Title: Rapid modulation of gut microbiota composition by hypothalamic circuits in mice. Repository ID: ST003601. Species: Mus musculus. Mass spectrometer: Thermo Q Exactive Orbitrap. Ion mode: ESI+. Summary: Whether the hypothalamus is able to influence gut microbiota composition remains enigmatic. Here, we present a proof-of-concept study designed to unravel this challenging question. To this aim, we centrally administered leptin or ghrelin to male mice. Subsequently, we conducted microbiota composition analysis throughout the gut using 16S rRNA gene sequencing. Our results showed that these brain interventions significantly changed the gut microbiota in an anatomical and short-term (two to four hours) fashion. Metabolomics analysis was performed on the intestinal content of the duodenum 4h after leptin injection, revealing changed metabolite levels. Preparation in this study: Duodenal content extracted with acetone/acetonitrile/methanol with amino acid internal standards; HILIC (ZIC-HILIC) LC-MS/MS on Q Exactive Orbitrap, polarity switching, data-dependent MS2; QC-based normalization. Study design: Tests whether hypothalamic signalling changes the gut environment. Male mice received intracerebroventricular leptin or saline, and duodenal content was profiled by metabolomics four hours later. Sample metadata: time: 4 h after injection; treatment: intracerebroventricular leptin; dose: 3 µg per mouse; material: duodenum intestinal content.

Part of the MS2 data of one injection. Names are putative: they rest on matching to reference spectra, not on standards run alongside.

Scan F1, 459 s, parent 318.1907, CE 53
55.0546 163 C4H7+
57.0339 64 C3H5O+
60.0811 110 C3H10N+
69.0700 62 C5H9+
83.0856 175 C6H11+
84.0808 44 C5H10N+
85.0285 999 C4H5O2+
93.0701 35
111.0806 73 C7H11O+
139.0754 36
157.0860 79 C8H13O3+
175.0964 60 C8H15O4+
259.1182 37
318.1913 872 C15H28NO6+ (precursor)
Annotation: acylcarnitine; CAR 8:1;O2; C15H27NO6; [M+H]+. The places of the oxygens and of any double bond are not determined.

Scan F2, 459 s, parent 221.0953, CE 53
56.0499 681 C3H6N+
61.0110 999 C2H5S+
74.0601 154 C3H8NO+
85.0287 37
85.0400 81 C3H5N2O+
92.0042 49
104.0530 779 C4H10NS+
173.0923 96 C7H13N2O3+ (loss of CH4S)
204.0693 32
221.0971 52 C8H17N2O3S+ (precursor)
Annotation: Likely formula C8H16N2O3S ([M+H]+, ion C8H17N2O3S+). Estimated probability 0.99.
Ranked candidates for C8H16N2O3S [M+H]+: H-Met-Ala-OH, CSCCC(N)C(=O)NC(C)C(=O)O, p=0.43; Alanyl-methionine, CSCCC(NC(=O)C(C)N)C(=O)O, p=0.21; something else, p=0.36

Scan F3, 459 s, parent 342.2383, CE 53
70.0653 999 C4H8N+
85.0285 93
86.0965 75 C5H12N+
91.0541 33
211.1442 36 C11H19N2O2+
229.1547 139 C11H21N2O3+
342.2403 286 C17H32N3O4+ (precursor)
Annotation: Putatively diprotin A (C17H31N3O4, [M+H]+): CCC(C)C(N)C(=O)N1CCCC1C(=O)NC(C(=O)O)C(C)CC No standard was run, so an isomer is possible.

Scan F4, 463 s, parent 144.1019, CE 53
58.0655 307 C3H8N+ (loss of C4H6O2)
62.9294 34
65.0387 87 C5H5+ (loss of C2H9NO2)
67.0417 33
69.0573 38
70.0653 45 C4H8N+ (loss of C3H6O2)
72.0809 79 C4H10N+ (loss of C3H4O2)
82.0652 100 C5H8N+ (loss of C2H6O2)
84.0809 711 C5H10N+ (loss of C2H4O2)
85.0524 47
87.0680 39
89.0388 87
90.0464 66
91.0543 669 C7H7+ (loss of 2 H2O + NH3)
95.0492 128 C6H7O+ (loss of CH7NO)
98.0600 32
98.0963 55 C6H12N+ (loss of CH2O2)
100.0758 999 C5H10NO+ (loss of C2H4O)
103.0541 100
105.0446 40
115.0544 880
116.0498 46
116.0620 108
117.0574 504
117.0700 738
118.0651 48
126.0915 130 C7H12NO+ (loss of H2O)
127.0540 97
128.0494 59
128.0622 45
129.0576 48
142.0652 89
144.1014 922 C7H14NO2+ (precursor)
Annotation: Ion formula C7H14NO2+; adduct and structure open. Estimated probability 0.96.

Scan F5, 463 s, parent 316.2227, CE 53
57.0576 31
69.0700 200 C5H9+
72.0809 36
86.0965 999 C5H12N+
199.1807 198 C11H23N2O+
203.1399 47 C9H19N2O3+
227.1755 369 C12H23N2O2+ (loss of C3H7NO2)
316.2247 61 C15H30N3O4+ (precursor)
Annotation: Likely formula C15H29N3O4 ([M+H]+, ion C15H30N3O4+). Likely class: Polypeptides. Estimated probability 0.98.
Ranked candidates for C15H29N3O4 [M+H]+: Ile-Ile-Ala, CCC(C)C(N)C(=O)NC(C(=O)NC(C)C(=O)O)C(C)CC, p=0.09; Leu-Leu-Ala, CC(C)CC(N)C(=O)NC(CC(C)C)C(=O)NC(C)C(=O)O, p=0.06; Ile-Leu-Ala, CCC(C)C(N)C(=O)NC(CC(C)C)C(=O)NC(C)C(=O)O, p=0.06; Leu-Ile-Ala, CCC(C)C(NC(=O)C(N)CC(C)C)C(=O)NC(C)C(=O)O, p=0.05; something else, p=0.74

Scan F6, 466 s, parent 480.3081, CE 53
53.0026 15 C3HO+
53.0390 14 C4H5+
55.0547 196 C4H7+
57.0339 28 C3H5O+
57.0703 37 C4H9+
62.0604 99 C2H8NO+
67.0545 86 C5H7+
69.0701 140 C5H9+
71.0859 10
79.0544 36 C6H7+
81.0700 77 C6H9+
83.0856 80 C6H11+
91.0546 17 C7H7+
92.0010 12
93.0701 45 C7H9+
95.0494 13 C6H7O+
95.0856 63 C7H11+
97.1012 36 C7H13+
98.0604 17 C5H8NO+
98.9843 143 H4O4P+
107.0856 34 C8H11+
109.1016 24 C8H13+
111.0808 10
111.1176 8
121.1017 27 C9H13+
123.1168 8
124.0160 8
135.1174 11 C10H15+
155.0111 8
308.2945 59 C20H38NO+
339.2899 244 C21H39O3+
419.2548 22
462.2986 268 C23H45NO6P+ (loss of H2O)
480.3093 999 C23H47NO7P+ (precursor)
Annotation: Lipid: LPE 18:1 (C23H46NO7P, [M+H]+). Double-bond position and branching are not determined.

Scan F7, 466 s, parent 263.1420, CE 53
56.0499 739 C3H6N+
61.0110 999 C2H5S+
74.0601 50 C3H8NO+
86.0964 96 C5H12N+
92.0038 37
104.0530 815 C4H10NS+
132.1019 32
215.1400 61 C10H19N2O3+ (loss of CH4S)
217.1371 39
263.1425 240 C11H23N2O3S+ (precursor)
Annotation: Likely formula C11H22N2O3S ([M+H]+, ion C11H23N2O3S+). Likely class: Carboxylic acids and derivatives. Estimated probability 1.00.
Ranked candidates for C11H22N2O3S [M+H]+: methionylisoleucine, CCC(C)C(NC(=O)C(N)CCSC)C(=O)O, p=0.42; Met-Leu, CSCCC(N)C(=O)NC(CC(C)C)C(=O)O, p=0.17; something else, p=0.41

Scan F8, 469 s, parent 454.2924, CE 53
53.0025 19 C3HO+
55.0547 40 C4H7+
57.0338 39 C3H5O+
57.0703 192 C4H9+
62.0603 129 C2H8NO+
67.0545 49 C5H7+
69.0701 28 C5H9+
71.0857 103 C5H11+
81.0699 49 C6H9+
83.0855 27 C6H11+
85.1012 51 C6H13+
92.0009 15
95.0856 54 C7H11+
98.9842 145 H4O4P+
109.1012 22 C8H13+
155.0104 17 C3H8O5P+
282.2792 71 C18H36NO+
313.2738 372 C19H37O3+
393.2405 38 C19H38O6P+ (loss of C2H7NO)
436.2825 391 C21H43NO6P+ (loss of H2O)
454.2931 999 C21H45NO7P+ (precursor)
Annotation: Lipid: LPE 16:0 (C21H44NO7P, [M+H]+). Branching and the place of the chain on the backbone are not determined.

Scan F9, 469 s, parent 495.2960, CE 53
53.0389 27 C4H5+
55.0327 51
55.0545 39 C4H7+
56.0497 40 C3H6N+
58.0655 81 C3H8N+
65.0386 30 C5H5+
70.0652 36 C4H8N+
72.0809 60 C4H10N+
77.0385 30 C6H5+
78.0465 31
84.0809 498 C5H10N+
91.0544 85 C7H7+
92.0013 36
95.0493 120 C6H7O+
98.0964 51 C6H12N+
100.0758 154 C5H10NO+
103.0543 110 C8H7+
104.0622 61 C8H8+•
105.0335 43 C7H5O+
105.0449 42 C6H5N2+
107.0493 83 C7H7O+
110.0966 42 C7H12N+
112.1122 251 C7H14N+
113.0711 63 C5H9N2O+
129.1386 24 C7H17N2+
131.0491 55 C9H7O+
155.1180 156 C8H15N2O+
178.0779 41
181.0651 30 C13H9O+
211.0758 27 C14H11O2+
213.0914 51 C14H13O2+
225.0912 297 C15H13O2+
253.0858 94 C16H13O3+
271.0967 62 C16H15O4+
421.2128 37 C25H29N2O4+ (loss of C3H10N2)
495.2969 999 C28H39N4O4+ (precursor)
Annotation: Likely formula C28H38N4O4 ([M+H]+, ion C28H39N4O4+). Estimated probability 0.96.
Ranked candidates for C28H38N4O4 [M+H]+: O=C1CC2NCCCNCCCCN(CCCN1)C(=O)CCc1ccc(O)c(c1)Oc1ccc2cc1 (in silico), p=0.12; something else, p=0.88

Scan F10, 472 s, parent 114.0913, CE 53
53.0390 34 C4H5+ (loss of C2H7NO)
68.0498 21 C4H6N+ (loss of C2H6O)
71.0492 17
80.0495 25 C5H6N+ (loss of CH6O)
81.0574 42
86.0712 20
92.0039 15
96.0809 499 C6H10N+ (loss of H2O)
98.0600 66 C5H8NO+ (loss of CH4)
99.0680 67
114.0915 999 C6H12NO+ (precursor)
Annotation: Likely formula C6H11NO ([M+H]+, ion C6H12NO+). Estimated probability 0.98.

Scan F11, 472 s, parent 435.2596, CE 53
69.0701 140 C5H9+
86.0965 711 C5H12N+
91.0542 41 C7H7+
93.0700 53 C7H9+
95.0492 38
103.0543 293 C8H7+
120.0809 999 C8H10N+
177.1024 117 C10H13N2O+
205.0973 43 C11H13N2O2+
231.1704 143 C11H23N2O3+
318.1812 344 C17H24N3O3+
435.2610 149 C22H35N4O5+ (precursor)
Annotation: Likely formula C22H34N4O5 ([M+H]+, ion C22H35N4O5+). Likely class: Polypeptides. Estimated probability 0.99.
Ranked candidates for C22H34N4O5 [M+H]+: CCC(C)C(NC(=O)CNC(=O)C(N)Cc1ccccc1)C(=O)NC(C(=O)O)C(C)C (in silico), p=0.06; CCC(C)C(NC(=O)C(Cc1ccccc1)NC(=O)CN)C(=O)NC(C(=O)O)C(C)C (in silico), p=0.05; something else, p=0.89

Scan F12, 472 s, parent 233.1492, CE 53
60.0447 672 C2H6NO+
86.0965 999 C5H12N+
92.0017 59
146.1178 662 C7H16NO2+ (loss of C3H5NO2)
173.1289 293 C8H17N2O2+ (loss of C2H4O2)
201.1238 47 C9H17N2O3+ (loss of CH4O)
215.1393 43 C10H19N2O3+ (loss of H2O)
233.1496 242 C10H21N2O4+ (precursor)
Annotation: Likely formula C10H20N2O4 ([M+H]+, ion C10H21N2O4+). Estimated probability 0.99.
Ranked candidates for C10H20N2O4 [M+H]+: CCC(C)C(NC(=O)C(N)CO)C(=O)OC (in silico), p=0.12; something else, p=0.88

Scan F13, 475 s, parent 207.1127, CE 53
79.0543 156 C6H7+
91.0543 69 C7H7+
93.0700 58 C7H9+
95.0492 120 C6H7O+
103.0544 603 C8H7+
105.0449 42 C6H5N2+
107.0493 67 C7H7O+
120.0809 999 C8H10N+ (loss of C3H5NO2)
131.0493 98 C9H7O+ (loss of C2H8N2O)
149.0600 42 C9H9O2+ (loss of C2H6N2)
161.1074 104 C10H13N2+ (loss of CH2O2)
166.0864 48 C9H12NO2+ (loss of C2H3N)
207.1130 559 C11H15N2O2+ (precursor)
Annotation: Likely formula C11H14N2O2 ([M+H]+, ion C11H15N2O2+). Likely class: Carboxylic acids and derivatives. Estimated probability 1.00.
Ranked candidates for C11H14N2O2 [M+H]+: CC(N)=NC(Cc1ccccc1)C(=O)O (in silico), p=0.17; something else, p=0.83

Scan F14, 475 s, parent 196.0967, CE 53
65.0388 98
91.0544 999 C7H7+ benzyl/tropylium
107.0493 134 C7H7O+ hydroxybenzyl
119.0493 239 C8H7O+ (loss of C2H7NO2)
121.0285 84 C7H5O2+ (loss of C3H9NO)
136.0759 776 C8H10NO+ tyrosine immonium
137.0599 404 C8H9O2+ (loss of C2H5NO)
147.0441 55 C9H7O2+ (loss of CH7NO)
179.0703 171 C10H11O3+ (loss of NH3)
196.0968 75 C10H14NO3+ (precursor)
Annotation: Level 2: Tyrosine methyl ester | C10H13NO3 | [M+H]+ | COC(=O)C(N)Cc1ccc(O)cc1. Class: Carboxylic acids and derivatives.

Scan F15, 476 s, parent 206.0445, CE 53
53.0389 39
77.0385 41 C6H5+ phenyl
95.0493 178
98.0776 47
104.0495 186 C7H6N+
105.0334 45 C7H5O+
105.0447 48
132.0445 950 C8H6NO+ (loss of C2H2O3)
165.0774 43
178.0500 999 C9H8NO3+ (loss of CO)
206.0450 712 C10H8NO4+ (precursor)
Annotation: Neutral formula C10H7NO4 ([M+H]+); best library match xanthurenic acid, SMILES C(=O)(O)c1cc(=O)c2cccc(O)c2[nH]1. Isomers are not excluded.

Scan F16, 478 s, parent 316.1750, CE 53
57.0338 53 C3H5O+
60.0811 97 C3H10N+
67.0544 61 C5H7+
69.0700 38
79.0544 92 C6H7+
81.0700 203 C6H9+
84.0809 45 C5H10N+
85.0285 999 C4H5O2+
86.0965 754 C5H12N+
91.0544 33
109.0650 165 C7H9O+
137.0600 106 C8H9O2+
157.1338 206
185.1287 294
257.1026 33
316.1758 811 C15H26NO6+ (precursor)
Annotation: CAR 8:2;O2, C15H25NO6, [M+H]+; acylcarnitine by its class-specific fragments. The places of the oxygens and of any double bond are not determined.

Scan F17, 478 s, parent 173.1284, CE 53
59.0607 34
69.0700 112 C5H9+
71.0604 54 C3H7N2+
73.0648 43 C4H9O+
86.0965 999 C5H12N+ (loss of C3H5NO2)
97.0648 55 C6H9O+ (loss of C2H8N2O)
115.0754 39
127.1231 264 C7H15N2+ (loss of CH2O2)
132.1021 89 C6H14NO2+ (loss of C2H3N)
155.1179 32
173.1286 739 C8H17N2O2+ (precursor)
Annotation: Likely formula C8H16N2O2 ([M+H]+, ion C8H17N2O2+). Likely class: Carboxylic acids and derivatives. Estimated probability 0.99.
Ranked candidates for C8H16N2O2 [M+H]+: CC(N)=NC(CC(C)C)C(=O)O (in silico), p=0.13; something else, p=0.87

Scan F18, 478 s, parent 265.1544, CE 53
55.0547 298 C4H7+
56.0499 37
57.0577 75
72.0809 999 C4H10N+ valine immonium
103.0542 58 C8H7+
120.0809 151 C8H10N+ phenylalanine immonium
166.0863 107 C9H12NO2+ (piece *NC(Cc1ccccc1)C(=O)O)
265.1550 110 C14H21N2O3+ (precursor)
Annotation: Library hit: Valylphenylalanine; C14H20N2O3; [M+H]+; CC(C)C(N)C(=O)NC(Cc1ccccc1)C(=O)O. Belongs to Organic acids and derivatives / Carboxylic acids and derivatives.
